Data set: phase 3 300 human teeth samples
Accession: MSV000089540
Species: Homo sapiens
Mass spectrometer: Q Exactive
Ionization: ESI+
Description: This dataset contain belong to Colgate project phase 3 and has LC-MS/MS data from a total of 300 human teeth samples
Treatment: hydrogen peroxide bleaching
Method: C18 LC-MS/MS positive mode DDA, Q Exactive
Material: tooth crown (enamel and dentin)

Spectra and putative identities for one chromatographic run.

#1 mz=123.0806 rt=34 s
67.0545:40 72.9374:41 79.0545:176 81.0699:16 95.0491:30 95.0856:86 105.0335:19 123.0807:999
C8H11O+; most likely C8H10O as [M+H]+. No structure assigned.
Peaks: 123.0807 C8H11O+ (precursor); 95.0856 C7H11+ loss of CO; 95.0491 C6H7O+ loss of C2H4; 81.0699 C6H9+ loss of C2H2O; 79.0545 C6H7+ loss of C2H4O; 67.0545 C5H7+ loss of C3H4O

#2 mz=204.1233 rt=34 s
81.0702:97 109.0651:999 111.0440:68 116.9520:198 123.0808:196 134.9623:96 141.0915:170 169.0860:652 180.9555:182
C9H18NO4+; most likely C9H14O4 as [M+NH4]+. No structure assigned.
Peaks: 169.0860 C9H13O3+ loss of H2O + NH3; 141.0915 C8H13O2+ loss of CH5NO2; 123.0808 C8H11O+ loss of CH7NO3; 111.0440 C6H7O2+ loss of C3H11NO2; 109.0651 C7H9O+ loss of C2H9NO3; 81.0702 C6H9+

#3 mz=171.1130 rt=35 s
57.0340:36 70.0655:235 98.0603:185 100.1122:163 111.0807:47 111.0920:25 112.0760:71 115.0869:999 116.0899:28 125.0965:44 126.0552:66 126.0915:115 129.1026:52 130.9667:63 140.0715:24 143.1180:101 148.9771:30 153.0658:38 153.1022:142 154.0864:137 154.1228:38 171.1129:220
The ion is C8H15N2O2+.
Peaks: 171.1129 C8H15N2O2+ (precursor); 154.0864 C8H12NO2+ loss of NH3; 153.1022 C8H13N2O+ loss of H2O; 143.1180 C7H15N2O+ loss of CO; 129.1026 C6H13N2O+ loss of C2H2O; 126.0915 C7H12NO+ loss of CH3NO; 126.0552 C6H8NO2+ loss of C2H7N; 115.0869 C5H11N2O+ loss of C3H4O; 112.0760 C6H10NO+ loss of C2H5NO; 111.0807 C7H11O+ loss of CH4N2O; 100.1122 C6H14N+ loss of C2HNO2; 98.0603 C5H8NO+ loss of C3H7NO; 70.0655 C4H8N+

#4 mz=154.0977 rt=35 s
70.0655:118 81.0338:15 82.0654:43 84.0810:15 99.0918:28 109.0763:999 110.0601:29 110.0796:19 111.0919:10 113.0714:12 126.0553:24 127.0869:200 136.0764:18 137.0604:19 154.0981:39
The ion is C7H12N3O+. Likely class: Carboxylic acids and derivatives.
Peaks: 154.0981 C7H12N3O+ (precursor); 127.0869 C6H11N2O+ loss of HCN; 109.0763 C6H9N2+ loss of CH3NO; 82.0654 C5H8N+ loss of C2H4N2O; 70.0655 C4H8N+ loss of C3H4N2O

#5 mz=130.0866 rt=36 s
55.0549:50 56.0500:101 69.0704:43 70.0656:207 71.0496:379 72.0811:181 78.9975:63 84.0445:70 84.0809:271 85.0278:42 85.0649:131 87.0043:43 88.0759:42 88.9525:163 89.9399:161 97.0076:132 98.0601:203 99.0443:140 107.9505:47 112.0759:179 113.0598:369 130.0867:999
The ion is C6H12NO2+.
Peaks: 130.0867 C6H12NO2+ (precursor); 113.0598 C6H9O2+ loss of NH3; 112.0759 C6H10NO+ loss of H2O; 99.0443 C5H7O2+ loss of CH5N; 98.0601 C5H8NO+ loss of CH4O; 88.0759 C4H10NO+ loss of C2H2O; 85.0649 C5H9O+ loss of CH3NO; 85.0278 C4H5O2+ loss of C2H7N; 84.0809 C5H10N+ loss of CH2O2; 84.0445 C4H6NO+ loss of C2H6O; 72.0811 C4H10N+ loss of C2H2O2; 71.0496 C4H7O+ loss of C2H5NO; 70.0656 C4H8N+ loss of C2H4O2; 69.0704 C5H9+ loss of CH3NO2; 56.0500 C3H6N+ loss of C3H6O2; 55.0549 C4H7+ loss of C2H5NO2

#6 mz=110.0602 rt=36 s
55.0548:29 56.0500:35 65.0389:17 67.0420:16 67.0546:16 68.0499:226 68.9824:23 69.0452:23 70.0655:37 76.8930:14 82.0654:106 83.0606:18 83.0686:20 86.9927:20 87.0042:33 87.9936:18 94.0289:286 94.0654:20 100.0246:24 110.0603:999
The ion is C6H8NO+.
Peaks: 110.0603 C6H8NO+ (precursor); 94.0289 C5H4NO+ loss of CH4; 82.0654 C5H8N+ loss of CO; 68.0499 C4H6N+ loss of C2H2O; 67.0546 C5H7+ loss of HNCO; 65.0389 C5H5+ loss of CH3NO; 56.0500 C3H6N+ loss of C3H2O; 55.0548 C4H7+ loss of C2HNO

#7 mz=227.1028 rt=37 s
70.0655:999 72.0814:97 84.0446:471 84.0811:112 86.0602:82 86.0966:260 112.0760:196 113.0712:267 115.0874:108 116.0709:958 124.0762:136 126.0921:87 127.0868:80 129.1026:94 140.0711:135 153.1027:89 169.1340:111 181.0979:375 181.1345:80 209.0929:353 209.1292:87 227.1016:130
C10H15N2O4+; most likely C10H14N2O4 as [M+H]+. No structure assigned.
Peaks: 227.1016 C10H15N2O4+ (precursor); 209.0929 C10H13N2O3+ loss of H2O; 181.0979 C9H13N2O2+ loss of CH2O2; 153.1027 C8H13N2O+ loss of C2H2O3; 140.0711 C7H10NO2+ loss of C3H5NO2; 129.1026 C6H13N2O+ loss of C4H2O3; 127.0868 C6H11N2O+; 126.0921 C7H12NO+; 124.0762 C7H10NO+; 116.0709 C5H10NO2+; 115.0874 C5H11N2O+; 113.0712 C5H9N2O+; 112.0760 C6H10NO+; 86.0966 C5H12N+; 86.0602 C4H8NO+; 84.0811 C5H10N+; 84.0446 C4H6NO+; 72.0814 C4H10N+; 70.0655 C4H8N+

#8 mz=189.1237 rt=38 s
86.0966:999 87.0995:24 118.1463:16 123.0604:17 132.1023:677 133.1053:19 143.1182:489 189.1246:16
C8H17N2O3+; most likely C8H16N2O3 as [M+H]+. No structure assigned. Likely class: Carboxylic acids and derivatives.
Chance of each structure for C8H16N2O3 [M+H]+: 16% Gly-Ile, CCC(C)C(NC(=O)CN)C(=O)O; 12% Gly-Leu, CC(C)CC(NC(=O)CN)C(=O)O; 72% none of these
Peaks: 189.1246 C8H17N2O3+ (precursor); 143.1182 C7H15N2O+ loss of CH2O2; 132.1023 C6H14NO2+ loss of C2H3NO; 86.0966 C5H12N+

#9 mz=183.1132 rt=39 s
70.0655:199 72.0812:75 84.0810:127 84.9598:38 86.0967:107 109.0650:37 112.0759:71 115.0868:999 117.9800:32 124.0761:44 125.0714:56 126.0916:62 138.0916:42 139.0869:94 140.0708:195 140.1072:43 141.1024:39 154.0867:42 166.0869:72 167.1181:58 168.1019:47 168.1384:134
The ion is C9H15N2O2+.
Peaks: 166.0869 C9H12NO2+ loss of NH3; 154.0867 C8H12NO2+ loss of CH3N; 140.1072 C8H14NO+ loss of HNCO; 140.0708 C7H10NO2+ loss of C2H5N; 139.0869 C7H11N2O+ loss of C2H4O; 138.0916 C8H12NO+ loss of CH3NO; 126.0916 C7H12NO+ loss of C2H3NO; 125.0714 C6H9N2O+ loss of C3H6O; 124.0761 C7H10NO+ loss of C2H5NO; 115.0868 C5H11N2O+ loss of C4H4O; 112.0759 C6H10NO+ loss of C3H5NO; 86.0967 C5H12N+ loss of C4H3NO2; 84.0810 C5H10N+ loss of C4H5NO2; 72.0812 C4H10N+; 70.0655 C4H8N+

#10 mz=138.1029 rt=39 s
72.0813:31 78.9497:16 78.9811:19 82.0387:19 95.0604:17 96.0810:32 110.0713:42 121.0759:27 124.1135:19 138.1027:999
C7H12N3+; most likely C7H11N3 as [M+H]+. No structure assigned.
Chance of each structure for C7H11N3 [M+H]+: 16% 4,6,7,8-tetrahydro-3H-pyrimido[1,2-a]pyrimidine, C1=NC2=NCCCN2CC1; 10% 1,6-dimethyl-4-methylidenepyrimidin-2-amine, C=C1C=C(C)N(C)C(N)=N1; 8% 2-ethyl-5-methyl-4-methylidenepyrazol-3-imine, C=C1C(=N)N(CC)N=C1C; 66% none of these
Peaks: 138.1027 C7H12N3+ (precursor); 121.0759 C7H9N2+ loss of NH3; 110.0713 C5H8N3+ loss of C2H4; 96.0810 C6H10N+ loss of CH2N2; 95.0604 C5H7N2+ loss of C2H5N; 72.0813 C4H10N+ loss of C3H2N2

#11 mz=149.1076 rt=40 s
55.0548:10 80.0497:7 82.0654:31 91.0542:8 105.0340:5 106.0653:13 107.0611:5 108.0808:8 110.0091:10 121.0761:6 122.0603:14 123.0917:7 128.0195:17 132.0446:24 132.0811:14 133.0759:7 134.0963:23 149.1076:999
The ion is C9H13N2+.
Peaks: 149.1076 C9H13N2+ (precursor); 133.0759 C8H9N2+ loss of CH4; 132.0811 C9H10N+ loss of NH3; 123.0917 C7H11N2+ loss of C2H2; 121.0761 C7H9N2+ loss of C2H4; 108.0808 C7H10N+ loss of C2H3N; 107.0611 C6H7N2+ loss of C3H6; 106.0653 C7H8N+ loss of C2H5N; 91.0542 C7H7+ loss of C2H6N2; 82.0654 C5H8N+ loss of C4H5N; 80.0497 C5H6N+ loss of C4H7N; 55.0548 C4H7+ loss of C5H6N2

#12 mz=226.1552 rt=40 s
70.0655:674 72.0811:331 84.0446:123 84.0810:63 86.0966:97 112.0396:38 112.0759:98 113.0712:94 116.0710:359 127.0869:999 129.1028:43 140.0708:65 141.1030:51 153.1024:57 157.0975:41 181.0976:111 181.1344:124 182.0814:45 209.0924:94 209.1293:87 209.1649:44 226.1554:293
The ion is C11H20N3O2+.
Peaks: 226.1554 C11H20N3O2+ (precursor); 209.1293 C11H17N2O2+ loss of NH3; 181.1344 C10H17N2O+ loss of CH3NO; 181.0976 C9H13N2O2+ loss of C2H7N; 157.0975 C7H13N2O2+ loss of C4H7N; 153.1024 C8H13N2O+ loss of C3H7NO; 141.1030 C7H13N2O+ loss of C4H7NO; 140.0708 C7H10NO2+ loss of C4H10N2; 129.1028 C6H13N2O+ loss of C5H7NO; 127.0869 C6H11N2O+ loss of C5H9NO; 116.0710 C5H10NO2+; 113.0712 C5H9N2O+; 112.0759 C6H10NO+; 86.0966 C5H12N+; 84.0810 C5H10N+; 84.0446 C4H6NO+; 72.0811 C4H10N+; 70.0655 C4H8N+

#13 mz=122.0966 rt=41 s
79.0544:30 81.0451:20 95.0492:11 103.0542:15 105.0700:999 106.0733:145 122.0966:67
The ion is C8H12N+.
Peaks: 122.0966 C8H12N+ (precursor); 105.0700 C8H9+ loss of NH3

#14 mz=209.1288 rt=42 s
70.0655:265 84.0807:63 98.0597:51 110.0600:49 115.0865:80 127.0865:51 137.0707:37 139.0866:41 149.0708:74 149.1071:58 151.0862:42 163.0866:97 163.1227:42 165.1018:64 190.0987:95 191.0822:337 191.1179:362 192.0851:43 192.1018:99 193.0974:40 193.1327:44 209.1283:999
The ion is C11H17N2O2+.
Peaks: 209.1283 C11H17N2O2+ (precursor); 193.0974 C10H13N2O2+ loss of CH4; 192.1018 C11H14NO2+ loss of NH3; 191.1179 C11H15N2O+ loss of H2O; 165.1018 C9H13N2O+ loss of C2H4O; 163.1227 C10H15N2+ loss of CH2O2; 163.0866 C9H11N2O+ loss of C2H6O; 151.0862 C8H11N2O+ loss of C3H6O; 149.1071 C9H13N2+ loss of C2H4O2; 149.0708 C8H9N2O+ loss of C3H8O; 139.0866 C7H11N2O+ loss of C4H6O; 137.0707 C7H9N2O+ loss of C4H8O; 127.0865 C6H11N2O+ loss of C5H6O; 115.0865 C5H11N2O+ loss of C6H6O; 110.0600 C6H8NO+ loss of C5H9NO; 98.0597 C5H8NO+; 84.0807 C5H10N+; 70.0655 C4H8N+

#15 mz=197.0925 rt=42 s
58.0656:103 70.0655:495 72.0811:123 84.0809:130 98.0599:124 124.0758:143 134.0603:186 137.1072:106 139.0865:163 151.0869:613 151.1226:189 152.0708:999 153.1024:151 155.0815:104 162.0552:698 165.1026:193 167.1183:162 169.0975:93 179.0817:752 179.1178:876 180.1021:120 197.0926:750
The ion is C9H13N2O3+.
Peaks: 197.0926 C9H13N2O3+ (precursor); 179.0817 C9H11N2O2+ loss of H2O; 169.0975 C8H13N2O2+ loss of CO; 162.0552 C9H8NO2+ loss of H2O + NH3; 155.0815 C7H11N2O2+ loss of C2H2O; 153.1024 C8H13N2O+ loss of CO2; 152.0708 C8H10NO2+ loss of CH3NO; 151.0869 C8H11N2O+ loss of CH2O2; 139.0865 C7H11N2O+ loss of C2H2O2; 134.0603 C8H8NO+ loss of CH5NO2; 124.0758 C7H10NO+ loss of C2H3NO2; 98.0599 C5H8NO+ loss of C4H5NO2; 84.0809 C5H10N+; 72.0811 C4H10N+; 70.0655 C4H8N+; 58.0656 C3H8N+

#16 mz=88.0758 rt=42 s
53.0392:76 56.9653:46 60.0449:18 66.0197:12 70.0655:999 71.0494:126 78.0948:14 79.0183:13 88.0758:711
C4H10NO+; most likely C4H9NO as [M+H]+. No structure assigned.
Chance of each structure for C4H9NO [M+H]+: 12% 3-iminobutan-2-ol, CC(=N)C(C)O; 8% 4-iminobutan-2-ol, CC(O)CC=N; 5% 4-iminobutan-1-ol, N=CCCCO; 75% none of these
Peaks: 88.0758 C4H10NO+ (precursor); 71.0494 C4H7O+ loss of NH3; 70.0655 C4H8N+ loss of H2O; 53.0392 C4H5+ loss of H2O + NH3

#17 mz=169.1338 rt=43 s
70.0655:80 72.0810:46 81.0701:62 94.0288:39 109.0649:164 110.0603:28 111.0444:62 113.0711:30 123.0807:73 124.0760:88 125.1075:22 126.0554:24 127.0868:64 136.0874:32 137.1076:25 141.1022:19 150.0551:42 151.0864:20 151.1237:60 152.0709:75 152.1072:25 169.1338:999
The ion is C9H17N2O+. May be an in-source fragment.
Peaks: 169.1338 C9H17N2O+ (precursor); 152.1072 C9H14NO+ loss of NH3; 151.1237 C9H15N2+ loss of H2O; 141.1022 C7H13N2O+ loss of C2H4; 137.1076 C8H13N2+ loss of CH4O; 127.0868 C6H11N2O+ loss of C3H6; 125.1075 C7H13N2+ loss of C2H4O; 124.0760 C7H10NO+ loss of C2H7N; 123.0807 C8H11O+ loss of CH6N2; 113.0711 C5H9N2O+ loss of C4H8; 110.0603 C6H8NO+ loss of C3H9N; 109.0649 C7H9O+ loss of C2H8N2; 81.0701 C6H9+ loss of C3H8N2O; 72.0810 C4H10N+ loss of C5H7NO; 70.0655 C4H8N+ loss of C5H9NO

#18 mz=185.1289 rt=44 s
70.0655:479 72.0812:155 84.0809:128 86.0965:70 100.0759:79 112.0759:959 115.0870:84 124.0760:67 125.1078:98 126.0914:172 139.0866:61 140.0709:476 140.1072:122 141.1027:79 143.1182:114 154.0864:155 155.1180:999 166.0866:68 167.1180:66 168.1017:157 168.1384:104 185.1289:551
The ion is C9H17N2O2+.
Peaks: 185.1289 C9H17N2O2+ (precursor); 168.1017 C9H14NO2+ loss of NH3; 167.1180 C9H15N2O+ loss of H2O; 155.1180 C8H15N2O+ loss of CH2O; 154.0864 C8H12NO2+ loss of CH5N; 143.1182 C7H15N2O+ loss of C2H2O; 141.1027 C7H13N2O+ loss of C2H4O; 140.1072 C8H14NO+ loss of CH3NO; 140.0709 C7H10NO2+ loss of C2H7N; 139.0866 C7H11N2O+ loss of C2H6O; 126.0914 C7H12NO+ loss of C2H5NO; 125.1078 C7H13N2+ loss of C2H4O2; 124.0760 C7H10NO+ loss of C2H7NO; 115.0870 C5H11N2O+ loss of C4H6O; 112.0759 C6H10NO+ loss of C3H7NO; 100.0759 C5H10NO+ loss of C4H7NO; 86.0965 C5H12N+ loss of C4H5NO2; 84.0809 C5H10N+; 72.0812 C4H10N+; 70.0655 C4H8N+

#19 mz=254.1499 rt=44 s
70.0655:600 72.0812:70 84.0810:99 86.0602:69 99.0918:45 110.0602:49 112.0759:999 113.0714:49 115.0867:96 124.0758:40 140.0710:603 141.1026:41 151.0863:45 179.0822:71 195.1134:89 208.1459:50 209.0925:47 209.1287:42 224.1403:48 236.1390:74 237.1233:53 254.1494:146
C12H20N3O3+; most likely C12H19N3O3 as [M+H]+. No structure assigned.
Chance of each structure for C12H19N3O3 [M+H]+: 49% CC(=O)N1CCCC1C(=O)N1CCCC1C(N)=O; 3% CC=C(NC(=O)C1CCCN1C(C)=O)C(=O)NC; 48% none of these
Peaks: 254.1494 C12H20N3O3+ (precursor); 237.1233 C12H17N2O3+ loss of NH3; 236.1390 C12H18N3O2+ loss of H2O; 224.1403 C11H18N3O2+ loss of CH2O; 209.1287 C11H17N2O2+ loss of CH3NO; 209.0925 C10H13N2O3+ loss of C2H7N; 195.1134 C10H15N2O2+ loss of C2H5NO; 179.0822 C9H11N2O2+ loss of C3H9NO; 151.0863 C8H11N2O+; 141.1026 C7H13N2O+; 140.0710 C7H10NO2+; 124.0758 C7H10NO+; 115.0867 C5H11N2O+; 113.0714 C5H9N2O+; 112.0759 C6H10NO+; 110.0602 C6H8NO+; 99.0918 C5H11N2+; 86.0602 C4H8NO+; 84.0810 C5H10N+; 72.0812 C4H10N+; 70.0655 C4H8N+

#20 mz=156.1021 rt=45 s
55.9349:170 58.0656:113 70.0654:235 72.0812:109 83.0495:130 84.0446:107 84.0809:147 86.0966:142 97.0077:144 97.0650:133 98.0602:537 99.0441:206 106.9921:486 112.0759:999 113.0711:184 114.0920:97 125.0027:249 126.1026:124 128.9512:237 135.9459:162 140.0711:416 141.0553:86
The ion is C8H14NO2+.
Peaks: 140.0711 C7H10NO2+ loss of CH4; 114.0920 C6H12NO+ loss of C2H2O; 112.0759 C6H10NO+ loss of C2H4O; 99.0441 C5H7O2+ loss of C3H7N; 98.0602 C5H8NO+ loss of C3H6O; 97.0650 C6H9O+ loss of C2H5NO; 86.0966 C5H12N+ loss of C3H2O2; 84.0809 C5H10N+ loss of C3H4O2; 84.0446 C4H6NO+ loss of C4H8O; 83.0495 C5H7O+ loss of C3H7NO; 72.0812 C4H10N+ loss of C4H4O2; 70.0654 C4H8N+ loss of C4H6O2; 58.0656 C3H8N+ loss of C5H6O2

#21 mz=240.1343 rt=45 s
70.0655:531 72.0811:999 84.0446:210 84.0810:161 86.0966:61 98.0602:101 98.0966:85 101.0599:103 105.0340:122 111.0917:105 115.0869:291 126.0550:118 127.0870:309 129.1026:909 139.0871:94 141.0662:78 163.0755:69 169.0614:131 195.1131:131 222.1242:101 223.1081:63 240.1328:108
C11H18N3O3+; most likely C11H17N3O3 as [M+H]+. No structure assigned.
Chance of each structure for C11H17N3O3 [M+H]+: 21% O=C1CCC(C(=O)NCC(=O)N2CCCC2)N1; 79% none of these
Peaks: 240.1328 C11H18N3O3+ (precursor); 223.1081 C11H15N2O3+ loss of NH3; 222.1242 C11H16N3O2+ loss of H2O; 195.1131 C10H15N2O2+ loss of CH3NO; 169.0614 C7H9N2O3+ loss of C4H9N; 163.0755 C10H11O2+ loss of CH7N3O; 141.0662 C6H9N2O2+ loss of C5H9NO; 139.0871 C7H11N2O+; 129.1026 C6H13N2O+; 127.0870 C6H11N2O+; 126.0550 C6H8NO2+; 115.0869 C5H11N2O+; 111.0917 C6H11N2+; 105.0340 C7H5O+; 101.0599 C5H9O2+; 98.0966 C6H12N+; 98.0602 C5H8NO+; 86.0966 C5H12N+; 84.0810 C5H10N+; 84.0446 C4H6NO+; 72.0811 C4H10N+; 70.0655 C4H8N+

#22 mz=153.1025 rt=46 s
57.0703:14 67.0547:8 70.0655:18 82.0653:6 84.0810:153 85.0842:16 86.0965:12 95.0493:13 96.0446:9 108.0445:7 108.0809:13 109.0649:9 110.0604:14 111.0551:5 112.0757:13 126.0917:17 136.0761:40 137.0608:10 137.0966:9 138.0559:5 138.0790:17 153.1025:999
The ion is C8H13N2O+.
Peaks: 153.1025 C8H13N2O+ (precursor); 138.0790 C7H10N2O+•; 136.0761 C8H10NO+ loss of NH3; 126.0917 C7H12NO+ loss of HCN; 112.0757 C6H10NO+ loss of C2H3N; 110.0604 C6H8NO+ loss of C2H5N; 109.0649 C7H9O+ loss of CH4N2; 108.0809 C7H10N+ loss of CH3NO; 108.0445 C6H6NO+ loss of C2H7N; 96.0446 C5H6NO+ loss of C3H7N; 95.0493 C6H7O+ loss of C2H6N2; 86.0965 C5H12N+ loss of C3HNO; 84.0810 C5H10N+ loss of C3H3NO; 70.0655 C4H8N+ loss of C4H5NO; 67.0547 C5H7+ loss of C3H6N2O; 57.0703 C4H9+ loss of C4H4N2O

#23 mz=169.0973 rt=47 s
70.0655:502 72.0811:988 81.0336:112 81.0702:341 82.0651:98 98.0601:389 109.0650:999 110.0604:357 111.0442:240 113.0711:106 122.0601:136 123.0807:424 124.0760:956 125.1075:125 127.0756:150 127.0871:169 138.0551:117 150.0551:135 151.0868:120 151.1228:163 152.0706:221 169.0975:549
C8H13N2O2+; most likely C8H12N2O2 as [M+H]+. No structure assigned.
Chance of each structure for C8H12N2O2 [M+H]+: 16% Cyclo(-Ala-Pro), CC1N=C(O)C2CCCN2C1=O; 84% none of these
Peaks: 169.0975 C8H13N2O2+ (precursor); 152.0706 C8H10NO2+ loss of NH3; 151.0868 C8H11N2O+ loss of H2O; 138.0551 C7H8NO2+ loss of CH5N; 127.0871 C6H11N2O+ loss of C2H2O; 127.0756 C7H11O2+ loss of CH2N2; 125.1075 C7H13N2+ loss of CO2; 124.0760 C7H10NO+ loss of CH3NO; 122.0601 C7H8NO+ loss of CH5NO; 113.0711 C5H9N2O+ loss of C3H4O; 111.0442 C6H7O2+ loss of C2H6N2; 110.0604 C6H8NO+ loss of C2H5NO; 109.0650 C7H9O+ loss of CH4N2O; 98.0601 C5H8NO+ loss of C3H5NO; 82.0651 C5H8N+ loss of C3H5NO2; 81.0702 C6H9+ loss of C2H4N2O2; 81.0336 C5H5O+ loss of C3H8N2O; 72.0811 C4H10N+ loss of C4H3NO2; 70.0655 C4H8N+ loss of C4H5NO2

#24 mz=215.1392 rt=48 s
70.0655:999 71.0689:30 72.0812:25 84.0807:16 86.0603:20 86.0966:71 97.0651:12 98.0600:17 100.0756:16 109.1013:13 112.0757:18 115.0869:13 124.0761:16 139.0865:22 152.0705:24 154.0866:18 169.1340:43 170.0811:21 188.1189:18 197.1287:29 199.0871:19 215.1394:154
[M+H]+ of C10H18N2O3. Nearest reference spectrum H-Pro-Val-OH, N1CCCC1C(=O)NC(C(=O)O)C(C)C; the fit is partial, so an isomer is as likely.
Peaks: 215.1394 C10H19N2O3+ (precursor); 169.1340 C9H17N2O+ loss of CH2O2; 86.0966 C5H12N+; 84.0807 C5H10N+; 72.0812 C4H10N+; 70.0655 C4H8N+

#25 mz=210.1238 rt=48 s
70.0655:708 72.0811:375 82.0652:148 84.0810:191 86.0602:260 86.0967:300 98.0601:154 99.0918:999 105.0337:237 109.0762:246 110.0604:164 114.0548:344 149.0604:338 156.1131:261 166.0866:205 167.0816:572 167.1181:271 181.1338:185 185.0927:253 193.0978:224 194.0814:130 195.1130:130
Best ion formula, uncertain: C10H16N3O2+.
Peaks: 193.0978 C10H13N2O2+ loss of NH3; 167.1181 C9H15N2O+ loss of HNCO; 167.0816 C8H11N2O2+ loss of C2H5N; 166.0866 C9H12NO2+ loss of CH4N2; 156.1131 C7H14N3O+ loss of C3H2O; 149.0604 C9H9O2+ loss of CH7N3; 114.0548 C5H8NO2+ loss of C5H8N2; 110.0604 C6H8NO+; 109.0762 C6H9N2+; 105.0337 C7H5O+; 99.0918 C5H11N2+; 98.0601 C5H8NO+; 86.0967 C5H12N+; 86.0602 C4H8NO+; 84.0810 C5H10N+; 82.0652 C5H8N+; 72.0811 C4H10N+; 70.0655 C4H8N+
